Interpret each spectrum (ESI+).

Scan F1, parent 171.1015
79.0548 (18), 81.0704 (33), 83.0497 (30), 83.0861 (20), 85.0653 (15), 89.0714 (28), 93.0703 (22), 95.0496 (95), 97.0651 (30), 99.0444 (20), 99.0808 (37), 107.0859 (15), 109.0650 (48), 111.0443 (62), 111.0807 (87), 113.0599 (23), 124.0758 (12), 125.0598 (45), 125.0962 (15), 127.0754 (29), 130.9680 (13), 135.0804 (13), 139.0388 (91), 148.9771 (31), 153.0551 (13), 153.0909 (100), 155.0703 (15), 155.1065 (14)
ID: C9H15O3+; most likely C9H14O3 as [M+H]+. No structure assigned. Estimated probability 0.97. Eluted at 0.7 min.
Fragment ions: 79.0548 C6H7+ | 81.0704 C6H9+ | 83.0497 C5H7O+ | 83.0861 C6H11+ | 85.0653 C5H9O+ | 93.0703 C7H9+ | 95.0496 C6H7O+ | 97.0651 C6H9O+ | 99.0444 C5H7O2+ | 99.0808 C6H11O+ | 107.0859 C8H11+ | 109.0650 C7H9O+ | 111.0443 C6H7O2+ | 111.0807 C7H11O+ | 113.0599 C6H9O2+ | 125.0598 C7H9O2+ | 127.0754 C7H11O2+ | 153.0909 C9H13O2+ | 155.0703 C8H11O3+

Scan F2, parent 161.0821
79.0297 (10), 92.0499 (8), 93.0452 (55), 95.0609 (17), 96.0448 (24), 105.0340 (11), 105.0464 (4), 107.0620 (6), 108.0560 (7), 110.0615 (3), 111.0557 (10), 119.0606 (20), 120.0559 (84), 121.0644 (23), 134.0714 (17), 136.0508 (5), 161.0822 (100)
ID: Ion formula C8H9N4+; adduct and structure open. Estimated probability 0.97. Eluted at 0.5 min.
Fragment ions: 79.0297 C4H3N2+ | 92.0499 C6H6N+ | 93.0452 C5H5N2+ | 95.0609 C5H7N2+ | 108.0560 C5H6N3+ | 119.0606 C7H7N2+ | 120.0559 C6H6N3+ | 121.0644 C6H7N3+• | 134.0714 C7H8N3+ | 161.0822 C8H9N4+ precursor

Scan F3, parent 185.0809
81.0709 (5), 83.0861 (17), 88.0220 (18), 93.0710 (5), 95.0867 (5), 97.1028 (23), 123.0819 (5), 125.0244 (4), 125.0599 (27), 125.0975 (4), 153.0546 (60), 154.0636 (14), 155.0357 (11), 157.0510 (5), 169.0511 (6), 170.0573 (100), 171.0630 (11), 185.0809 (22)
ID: C9H13O4+; most likely C9H12O4 as [M+H]+. No structure assigned. Likely class: Phenols. Estimated probability 0.98. Eluted at 0.5 min.
Fragment ions: 81.0709 C6H9+ | 83.0861 C6H11+ | 125.0244 C6H5O3+ | 125.0599 C7H9O2+ | 153.0546 C8H9O3+ | 154.0636 C8H10O3+• | 170.0573 C8H10O4+• | 185.0809 C9H13O4+ precursor

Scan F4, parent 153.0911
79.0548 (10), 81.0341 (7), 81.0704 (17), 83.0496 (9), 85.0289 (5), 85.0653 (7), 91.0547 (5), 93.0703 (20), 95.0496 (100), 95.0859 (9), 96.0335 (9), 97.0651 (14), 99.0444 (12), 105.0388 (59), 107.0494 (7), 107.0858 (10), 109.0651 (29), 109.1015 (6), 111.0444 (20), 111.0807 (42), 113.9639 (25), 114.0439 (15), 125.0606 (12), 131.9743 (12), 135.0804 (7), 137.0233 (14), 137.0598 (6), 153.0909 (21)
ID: Ion formula C9H13O2+; adduct and structure open. Estimated probability 1.00. Eluted at 0.7 min.
Fragment ions: 79.0548 C6H7+ | 81.0341 C5H5O+ | 81.0704 C6H9+ | 83.0496 C5H7O+ | 85.0289 C4H5O2+ | 85.0653 C5H9O+ | 91.0547 C7H7+ | 93.0703 C7H9+ | 95.0496 C6H7O+ | 95.0859 C7H11+ | 97.0651 C6H9O+ | 99.0444 C5H7O2+ | 107.0494 C7H7O+ | 107.0858 C8H11+ | 109.0651 C7H9O+ | 109.1015 C8H13+ | 111.0444 C6H7O2+ | 111.0807 C7H11O+ | 125.0606 C7H9O2+ | 137.0598 C8H9O2+ | 153.0909 C9H13O2+ precursor

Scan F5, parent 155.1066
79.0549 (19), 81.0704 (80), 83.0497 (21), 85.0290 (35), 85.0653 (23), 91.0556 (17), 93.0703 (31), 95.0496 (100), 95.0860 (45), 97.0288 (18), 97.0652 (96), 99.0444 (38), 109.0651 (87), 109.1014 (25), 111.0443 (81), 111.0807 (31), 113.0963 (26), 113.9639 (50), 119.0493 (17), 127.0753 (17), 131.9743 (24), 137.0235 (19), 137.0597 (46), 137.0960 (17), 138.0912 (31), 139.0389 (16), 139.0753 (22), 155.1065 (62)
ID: Ion formula C9H15O2+; adduct and structure open. Estimated probability 1.00. Eluted at 0.8 min.
Fragment ions: 79.0549 C6H7+ | 81.0704 C6H9+ | 83.0497 C5H7O+ | 85.0290 C4H5O2+ | 85.0653 C5H9O+ | 93.0703 C7H9+ | 95.0496 C6H7O+ | 95.0860 C7H11+ | 97.0288 C5H5O2+ | 97.0652 C6H9O+ | 99.0444 C5H7O2+ | 109.0651 C7H9O+ | 109.1014 C8H13+ | 111.0443 C6H7O2+ | 111.0807 C7H11O+ | 113.0963 C7H13O+ | 127.0753 C7H11O2+ | 137.0960 C9H13O+ | 139.0753 C8H11O2+ | 155.1065 C9H15O2+ precursor

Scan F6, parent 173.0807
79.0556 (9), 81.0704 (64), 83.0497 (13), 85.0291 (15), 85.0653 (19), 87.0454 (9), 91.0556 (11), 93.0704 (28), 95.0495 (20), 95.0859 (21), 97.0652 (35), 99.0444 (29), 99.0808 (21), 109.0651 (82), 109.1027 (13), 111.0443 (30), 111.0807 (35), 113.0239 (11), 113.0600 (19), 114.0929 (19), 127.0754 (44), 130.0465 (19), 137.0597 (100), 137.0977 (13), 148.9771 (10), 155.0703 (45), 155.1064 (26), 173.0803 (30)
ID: Ion formula C8H13O4+; adduct and structure open. Estimated probability 1.00. Eluted at 0.8 min.
Fragment ions: 81.0704 C6H9+ | 83.0497 C5H7O+ | 85.0291 C4H5O2+ | 85.0653 C5H9O+ | 93.0704 C7H9+ | 95.0495 C6H7O+ | 95.0859 C7H11+ | 97.0652 C6H9O+ | 99.0444 C5H7O2+ | 99.0808 C6H11O+ | 109.0651 C7H9O+ | 111.0443 C6H7O2+ | 111.0807 C7H11O+ | 113.0239 C5H5O3+ | 113.0600 C6H9O2+ | 127.0754 C7H11O2+ | 137.0597 C8H9O2+ | 155.0703 C8H11O3+ | 173.0803 C8H13O4+ precursor

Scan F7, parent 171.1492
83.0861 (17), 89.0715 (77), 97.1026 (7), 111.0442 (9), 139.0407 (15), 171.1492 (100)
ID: C9H19N2O+; most likely C9H18N2O as [M+H]+. No structure assigned. Estimated probability 0.91. Eluted at 0.5 min.
Chance of each structure for C9H18N2O [M+H]+: 3-Cyclohexyl-1,1-dimethylurea, CN(C)C(=O)NC1CCCCC1 0.25 | 1-Cyclohexyl-3-ethylurea, CCNC(=O)NC1CCCCC1 0.05 | none of these 0.70
Fragment ions: 83.0861 C6H11+ | 89.0715 C3H9N2O+ | 171.1492 C9H19N2O+ precursor

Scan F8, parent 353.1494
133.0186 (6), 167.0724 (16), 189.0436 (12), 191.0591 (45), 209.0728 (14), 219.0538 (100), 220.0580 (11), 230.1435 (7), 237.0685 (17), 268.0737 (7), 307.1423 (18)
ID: No confident match or formula. Eluted at 0.8 min.

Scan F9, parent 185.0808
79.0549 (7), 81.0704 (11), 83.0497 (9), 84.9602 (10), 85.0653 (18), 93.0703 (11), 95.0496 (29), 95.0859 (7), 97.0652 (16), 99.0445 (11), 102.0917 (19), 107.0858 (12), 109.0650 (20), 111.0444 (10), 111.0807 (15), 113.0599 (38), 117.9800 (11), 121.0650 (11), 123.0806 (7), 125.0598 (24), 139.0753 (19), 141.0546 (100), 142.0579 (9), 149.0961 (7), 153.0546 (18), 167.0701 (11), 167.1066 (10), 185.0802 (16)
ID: Ion formula C9H13O4+; adduct and structure open. Estimated probability 1.00. Eluted at 0.6 min.
Fragment ions: 79.0549 C6H7+ | 81.0704 C6H9+ | 83.0497 C5H7O+ | 85.0653 C5H9O+ | 93.0703 C7H9+ | 95.0496 C6H7O+ | 95.0859 C7H11+ | 97.0652 C6H9O+ | 99.0445 C5H7O2+ | 107.0858 C8H11+ | 109.0650 C7H9O+ | 111.0444 C6H7O2+ | 111.0807 C7H11O+ | 113.0599 C6H9O2+ | 121.0650 C8H9O+ | 125.0598 C7H9O2+ | 139.0753 C8H11O2+ | 141.0546 C7H9O3+ | 153.0546 C8H9O3+ | 167.0701 C9H11O3+ | 185.0802 C9H13O4+ precursor

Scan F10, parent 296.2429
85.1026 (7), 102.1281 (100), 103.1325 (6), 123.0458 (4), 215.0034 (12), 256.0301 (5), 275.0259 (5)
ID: No annotation. Eluted at 0.8 min.

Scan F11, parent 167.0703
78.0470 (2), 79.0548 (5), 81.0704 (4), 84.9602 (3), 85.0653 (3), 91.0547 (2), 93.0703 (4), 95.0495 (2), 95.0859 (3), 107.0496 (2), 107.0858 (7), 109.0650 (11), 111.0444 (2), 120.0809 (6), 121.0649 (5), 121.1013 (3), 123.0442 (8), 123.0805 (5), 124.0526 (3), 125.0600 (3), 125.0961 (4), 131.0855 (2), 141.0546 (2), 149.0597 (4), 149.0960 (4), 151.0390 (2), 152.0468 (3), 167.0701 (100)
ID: Level 4: C9H11O3+. May be an in-source fragment of F8. Eluted at 0.8 min.
Fragment ions: 78.0470 C6H6+• | 79.0548 C6H7+ | 81.0704 C6H9+ | 85.0653 C5H9O+ | 91.0547 C7H7+ | 93.0703 C7H9+ | 95.0495 C6H7O+ | 95.0859 C7H11+ | 107.0496 C7H7O+ | 109.0650 C7H9O+ | 111.0444 C6H7O2+ | 121.0649 C8H9O+ | 123.0442 C7H7O2+ | 124.0526 C7H8O2+• | 125.0600 C7H9O2+ | 141.0546 C7H9O3+ | 149.0597 C9H9O2+ | 151.0390 C8H7O3+ | 152.0468 C8H8O3+• | 167.0701 C9H11O3+ precursor

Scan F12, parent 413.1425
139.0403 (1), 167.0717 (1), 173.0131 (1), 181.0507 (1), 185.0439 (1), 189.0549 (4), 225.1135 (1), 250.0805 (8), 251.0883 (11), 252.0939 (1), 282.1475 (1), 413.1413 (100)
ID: C17H26NaO10+; most likely C17H26O10 as [M+Na]+. No structure assigned. Estimated probability 0.94. Eluted at 0.9 min.
Chance of each structure for C17H26O10 [M+Na]+: COc1cc(CC(O)CO)cc(OC)c1OC1OC(CO)C(O)C(O)C1O 0.48 | none of these 0.52
Fragment ions: 181.0507 C9H9O4+ | 185.0439 C8H9O5+ | 189.0549 C11H9O3+ | 225.1135 C12H17O4+ | 250.0805 C11H15NaO5+• | 251.0883 C11H16NaO5+ | 413.1413 C17H26NaO10+ precursor

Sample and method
Listed for the study as a whole: Homo sapiens, environmental samples
Mass spectrometer: Orbitrap (Q-Exactive)
Preparation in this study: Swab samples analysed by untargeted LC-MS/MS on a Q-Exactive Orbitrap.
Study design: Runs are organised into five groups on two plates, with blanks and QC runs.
This injection: material: swab
